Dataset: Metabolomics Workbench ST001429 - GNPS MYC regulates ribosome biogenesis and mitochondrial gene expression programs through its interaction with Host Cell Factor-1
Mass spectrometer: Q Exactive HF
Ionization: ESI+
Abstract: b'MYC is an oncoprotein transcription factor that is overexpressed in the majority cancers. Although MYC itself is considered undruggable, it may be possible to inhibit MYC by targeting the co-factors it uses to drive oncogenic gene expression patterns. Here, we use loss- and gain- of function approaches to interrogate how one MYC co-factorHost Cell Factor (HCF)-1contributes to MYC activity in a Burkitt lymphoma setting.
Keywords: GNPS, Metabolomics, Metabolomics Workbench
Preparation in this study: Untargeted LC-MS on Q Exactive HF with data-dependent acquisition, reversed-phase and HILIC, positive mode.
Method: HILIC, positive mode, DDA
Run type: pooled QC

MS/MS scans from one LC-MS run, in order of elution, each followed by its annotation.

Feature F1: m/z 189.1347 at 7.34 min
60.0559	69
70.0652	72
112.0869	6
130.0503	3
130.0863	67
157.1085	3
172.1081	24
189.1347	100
Neutral formula C7H16N4O2 ([M+H]+); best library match Arginine methyl ester, SMILES C(N)(N)=NCCCC(N)C(=O)OC.
Fragment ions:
189.1347 = precursor
172.1081 = C7H14N3O2+ (NH3 lost)
157.1085 = C6H13N4O+ (CH4O lost)
130.0863 = C6H12NO2+ (piece *CCCC(N)C(=O)OC)
112.0869 = C5H10N3+ (C2H7NO2 lost)
70.0652 = C4H8N+

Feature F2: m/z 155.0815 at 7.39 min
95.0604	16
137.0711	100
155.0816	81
Ion C7H11N2O2+, likely [M+H]+ of C7H10N2O2; structure open. Estimated probability 1.00.
Fragment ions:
155.0816 = precursor
137.0711 = C7H9N2O+ (H2O lost)
95.0604 = C5H7N2+ (C2H4O2 lost)

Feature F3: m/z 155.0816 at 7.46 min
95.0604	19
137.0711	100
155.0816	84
Ion C7H11N2O2+, likely [M+H]+ of C7H10N2O2; structure open. Estimated probability 1.00.
Fragment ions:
155.0816 = precursor
137.0711 = C7H9N2O+ (H2O lost)
95.0604 = C5H7N2+ (C2H4O2 lost)

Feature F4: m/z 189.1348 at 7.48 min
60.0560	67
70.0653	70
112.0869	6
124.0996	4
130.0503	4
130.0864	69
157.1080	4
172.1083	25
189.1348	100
[M+H]+, C7H16N4O2, COC(=O)C(N)CCCN=C(N)N, Arginine methyl ester [level 2].
Fragment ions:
189.1348 = precursor
172.1083 = C7H14N3O2+ (NH3 lost)
157.1080 = C6H13N4O+ (CH4O lost)
130.0864 = C6H12NO2+ (piece *CCCC(N)C(=O)OC)
112.0869 = C5H10N3+ (C2H7NO2 lost)
70.0653 = C4H8N+

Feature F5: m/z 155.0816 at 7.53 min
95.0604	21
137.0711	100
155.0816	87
Ion C7H11N2O2+, likely [M+H]+ of C7H10N2O2; structure open. Estimated probability 0.93.
Fragment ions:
155.0816 = precursor
137.0711 = C7H9N2O+ (H2O lost)
95.0604 = C5H7N2+ (C2H4O2 lost)

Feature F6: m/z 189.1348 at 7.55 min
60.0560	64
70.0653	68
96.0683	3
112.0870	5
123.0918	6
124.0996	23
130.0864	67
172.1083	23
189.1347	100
C7H16N4O2, seen as [M+H]+. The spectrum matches Arginine methyl ester, COC(=O)C(N)CCCN=C(N)N (MSI level 2).
Fragment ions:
189.1347 = precursor
172.1083 = C7H14N3O2+ (NH3 lost)
130.0864 = C6H12NO2+ (piece *CCCC(N)C(=O)OC)
112.0870 = C5H10N3+ (C2H7NO2 lost)
70.0653 = C4H8N+

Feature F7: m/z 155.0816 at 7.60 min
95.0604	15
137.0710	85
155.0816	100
Ion C7H11N2O2+, likely [M+H]+ of C7H10N2O2; structure open. Estimated probability 0.89.
Fragment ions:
155.0816 = precursor
137.0710 = C7H9N2O+ (H2O lost)
95.0604 = C5H7N2+ (C2H4O2 lost)

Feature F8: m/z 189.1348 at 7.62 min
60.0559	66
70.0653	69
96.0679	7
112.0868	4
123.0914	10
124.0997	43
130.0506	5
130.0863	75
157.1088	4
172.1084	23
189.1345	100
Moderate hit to Arginine methyl ester, COC(=O)C(N)CCCN=C(N)N; C7H16N4O2 as [M+H]+. The formula is firmer than the structure.
Fragment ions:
189.1345 = precursor
172.1084 = C7H14N3O2+ (NH3 lost)
157.1088 = C6H13N4O+ (CH4O lost)
130.0863 = C6H12NO2+ (CH5N3 lost)
112.0868 = C5H10N3+ (C2H7NO2 lost)
70.0653 = C4H8N+

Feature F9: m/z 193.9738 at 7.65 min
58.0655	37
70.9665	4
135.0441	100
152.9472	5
Unassigned.

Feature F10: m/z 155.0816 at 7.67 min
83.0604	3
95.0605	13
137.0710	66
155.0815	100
Ion C7H11N2O2+, likely [M+H]+ of C7H10N2O2; structure open. Estimated probability 0.94.
Possible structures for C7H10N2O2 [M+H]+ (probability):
2-cyclopropyl-4-(hydroxymethyl)-1H-pyrazol-3-one, O=c1c(CO)c[nH]n1C1CC1 (11%)
3a-hydroxy-4,5,6,7-tetrahydro-2H-indazol-3-one, O=C1NN=C2CCCCC12O (3%)
not listed (86%)
Fragment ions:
155.0815 = precursor
137.0710 = C7H9N2O+ (H2O lost)
95.0605 = C5H7N2+ (C2H4O2 lost)
83.0604 = C4H7N2+ (C3H4O2 lost)

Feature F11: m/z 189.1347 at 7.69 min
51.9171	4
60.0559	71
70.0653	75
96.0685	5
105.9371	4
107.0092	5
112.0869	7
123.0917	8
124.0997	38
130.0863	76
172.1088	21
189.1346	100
C7H16N4O2, [M+H]+: Arginine methyl ester or an isomer (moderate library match). COC(=O)C(N)CCCN=C(N)N.
Fragment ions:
189.1346 = precursor
172.1088 = C7H14N3O2+ (NH3 lost)
130.0863 = C6H12NO2+ (CH5N3 lost)
112.0869 = C5H10N3+ (C2H7NO2 lost)
70.0653 = C4H8N+

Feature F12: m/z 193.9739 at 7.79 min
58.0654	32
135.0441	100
Not annotated.

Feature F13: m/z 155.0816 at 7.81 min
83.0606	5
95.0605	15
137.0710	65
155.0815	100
Ion C7H11N2O2+, likely [M+H]+ of C7H10N2O2; structure open. Estimated probability 0.93.
Possible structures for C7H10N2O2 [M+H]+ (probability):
N-(1-hydroxy-3,5-dimethyl-4-pyridinylidene)hydroxylamine, Cc1cn(O)cc(C)c1=NO (4%)
5-(hydroxymethyl)-4,6-dimethyl-1H-pyrimidin-2-one, Cc1nc(=O)[nH]c(C)c1CO (3%)
3a-hydroxy-4,5,6,7-tetrahydro-2H-indazol-3-one, O=C1NN=C2CCCCC12O (3%)
not listed (90%)
Fragment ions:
155.0815 = precursor
137.0710 = C7H9N2O+ (H2O lost)
95.0605 = C5H7N2+ (C2H4O2 lost)
83.0606 = C4H7N2+ (C3H4O2 lost)

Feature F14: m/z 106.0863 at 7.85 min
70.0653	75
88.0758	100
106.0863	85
Ion C4H12NO2+, likely [M+H]+ of C4H11NO2; structure open. Estimated probability 0.98.
Possible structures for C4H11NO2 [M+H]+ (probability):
Diethanolamine, OCCNCCO (32%)
1-aminobutane-1,3-diol, CC(O)CC(N)O (11%)
1-[hydroxy(methyl)amino]propan-2-ol, CC(O)CN(C)O (6%)
not listed (51%)
Fragment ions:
106.0863 = precursor
88.0758 = C4H10NO+ (H2O lost)
70.0653 = C4H8N+ (2 H2O lost)

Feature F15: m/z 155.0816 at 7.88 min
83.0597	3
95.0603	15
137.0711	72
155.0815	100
Ion C7H11N2O2+, likely [M+H]+ of C7H10N2O2; structure open. Estimated probability 0.94.
Fragment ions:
155.0815 = precursor
137.0711 = C7H9N2O+ (H2O lost)
95.0603 = C5H7N2+ (C2H4O2 lost)
83.0597 = C4H7N2+ (C3H4O2 lost)

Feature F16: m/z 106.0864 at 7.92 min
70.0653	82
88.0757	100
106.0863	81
Ion C4H12NO2+, likely [M+H]+ of C4H11NO2; structure open. Estimated probability 0.98.
Possible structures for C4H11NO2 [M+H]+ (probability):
Diethanolamine, OCCNCCO (32%)
1-amino-2-methylpropane-1,2-diol, CC(C)(O)C(N)O (16%)
1-aminobutane-1,3-diol, CC(O)CC(N)O (6%)
not listed (46%)
Fragment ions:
106.0863 = precursor
88.0757 = C4H10NO+ (H2O lost)
70.0653 = C4H8N+ (2 H2O lost)

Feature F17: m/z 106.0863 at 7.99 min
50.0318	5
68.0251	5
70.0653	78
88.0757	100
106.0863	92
Ion C4H12NO2+, likely [M+H]+ of C4H11NO2; structure open. Estimated probability 0.92.
Possible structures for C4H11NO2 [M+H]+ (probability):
Diethanolamine, OCCNCCO (11%)
1-aminobutane-1,3-diol, CC(O)CC(N)O (6%)
1-[hydroxy(methyl)amino]propan-2-ol, CC(O)CN(C)O (5%)
1-(methylamino)propane-2,2-diol, CNCC(C)(O)O (3%)
Threoninol, CC(O)C(N)CO (3%)
not listed (72%)
Fragment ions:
106.0863 = precursor
88.0757 = C4H10NO+ (H2O lost)
70.0653 = C4H8N+ (2 H2O lost)

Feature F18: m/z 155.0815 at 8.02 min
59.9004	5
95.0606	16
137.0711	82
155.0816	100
Ion C7H11N2O2+, likely [M+H]+ of C7H10N2O2; structure open. Estimated probability 0.92.
Possible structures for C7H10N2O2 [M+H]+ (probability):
4-hydroxyimino-3-iminocyclohexane-1-carbaldehyde, N=C1CC(C=O)CCC1=NO (11%)
3a-hydroxy-4,5,6,7-tetrahydro-2H-indazol-3-one, O=C1NN=C2CCCCC12O (3%)
not listed (86%)
Fragment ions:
155.0816 = precursor
137.0711 = C7H9N2O+ (H2O lost)
95.0606 = C5H7N2+ (C2H4O2 lost)

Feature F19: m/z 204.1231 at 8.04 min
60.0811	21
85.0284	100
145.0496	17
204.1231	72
Ion formula C9H18NO4+; adduct and structure open. Estimated probability 1.00.
Fragment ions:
204.1231 = precursor
145.0496 = C6H9O4+ (C3H9N lost)
85.0284 = C4H5O2+
60.0811 = C3H10N+

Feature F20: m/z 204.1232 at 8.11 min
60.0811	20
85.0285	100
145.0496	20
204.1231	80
Ion formula C9H18NO4+; adduct and structure open. Estimated probability 1.00.
Fragment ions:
204.1231 = precursor
145.0496 = C6H9O4+ (C3H9N lost)
85.0285 = C4H5O2+
60.0811 = C3H10N+

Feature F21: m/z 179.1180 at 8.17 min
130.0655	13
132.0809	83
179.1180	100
Ion formula C10H15N2O+; adduct and structure open. Estimated probability 1.00.
Fragment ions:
179.1180 = precursor
132.0809 = C9H10N+ (CH5NO lost)
130.0655 = C9H8N+ (CH7NO lost)

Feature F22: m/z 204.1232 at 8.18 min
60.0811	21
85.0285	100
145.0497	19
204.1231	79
Ion formula C9H18NO4+; adduct and structure open. Estimated probability 1.00.
Fragment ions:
204.1231 = precursor
145.0497 = C6H9O4+ (C3H9N lost)
85.0285 = C4H5O2+
60.0811 = C3H10N+

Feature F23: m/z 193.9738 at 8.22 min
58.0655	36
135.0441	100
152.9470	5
Unknown.

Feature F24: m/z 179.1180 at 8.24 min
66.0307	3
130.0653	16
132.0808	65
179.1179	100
Ion formula C10H15N2O+; adduct and structure open. Estimated probability 1.00.
Fragment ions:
179.1179 = precursor
132.0808 = C9H10N+ (CH5NO lost)
130.0653 = C9H8N+ (CH7NO lost)

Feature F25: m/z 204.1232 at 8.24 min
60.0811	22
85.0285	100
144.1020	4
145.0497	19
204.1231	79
Ion formula C9H18NO4+; adduct and structure open. Estimated probability 1.00.
Fragment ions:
204.1231 = precursor
145.0497 = C6H9O4+ (C3H9N lost)
144.1020 = C7H14NO2+ (C2H4O2 lost)
85.0285 = C4H5O2+
60.0811 = C3H10N+

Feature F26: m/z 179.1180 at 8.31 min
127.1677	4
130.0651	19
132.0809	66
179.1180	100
Ion formula C10H15N2O+; adduct and structure open. Estimated probability 1.00.
Fragment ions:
179.1180 = precursor
132.0809 = C9H10N+ (CH5NO lost)
130.0651 = C9H8N+ (CH7NO lost)

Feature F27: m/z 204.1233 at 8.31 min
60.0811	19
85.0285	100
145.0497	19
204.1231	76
Ion formula C9H18NO4+; adduct and structure open. Estimated probability 1.00.
Fragment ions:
204.1231 = precursor
145.0497 = C6H9O4+ (C3H9N lost)
85.0285 = C4H5O2+
60.0811 = C3H10N+

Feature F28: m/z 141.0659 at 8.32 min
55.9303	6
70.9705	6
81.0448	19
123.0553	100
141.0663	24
Ion C6H9N2O2+, likely [M+H]+ of C6H8N2O2; structure open. Estimated probability 0.98.
Possible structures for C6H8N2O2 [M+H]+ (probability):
imidazole propionate, O=C(O)CCc1c[nH]cn1 (33%)
3-(1H-imidazol-2-yl)propanoic acid, O=C(O)CCc1ncc[nH]1 (3%)
not listed (64%)
Fragment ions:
141.0663 = precursor
123.0553 = C6H7N2O+ (H2O lost)
81.0448 = C4H5N2+ (C2H4O2 lost)

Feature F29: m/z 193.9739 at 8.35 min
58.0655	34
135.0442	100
No confident match or formula.

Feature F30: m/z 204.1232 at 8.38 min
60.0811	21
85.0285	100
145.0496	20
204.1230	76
Ion formula C9H18NO4+; adduct and structure open. Estimated probability 1.00.
Fragment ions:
204.1230 = precursor
145.0496 = C6H9O4+ (C3H9N lost)
85.0285 = C4H5O2+
60.0811 = C3H10N+

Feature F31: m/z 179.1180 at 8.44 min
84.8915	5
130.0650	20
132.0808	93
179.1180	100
Ion formula C10H15N2O+; adduct and structure open. Estimated probability 1.00.
Fragment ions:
179.1180 = precursor
132.0808 = C9H10N+ (CH5NO lost)
130.0650 = C9H8N+ (CH7NO lost)

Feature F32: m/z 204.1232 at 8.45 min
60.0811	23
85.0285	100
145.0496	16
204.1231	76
Ion formula C9H18NO4+; adduct and structure open. Likely class: Carboxylic acids and derivatives. Estimated probability 1.00.
Fragment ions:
204.1231 = precursor
145.0496 = C6H9O4+ (C3H9N lost)
85.0285 = C4H5O2+
60.0811 = C3H10N+

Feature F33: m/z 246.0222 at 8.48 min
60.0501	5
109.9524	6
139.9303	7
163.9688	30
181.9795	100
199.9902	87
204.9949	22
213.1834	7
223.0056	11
No annotation.
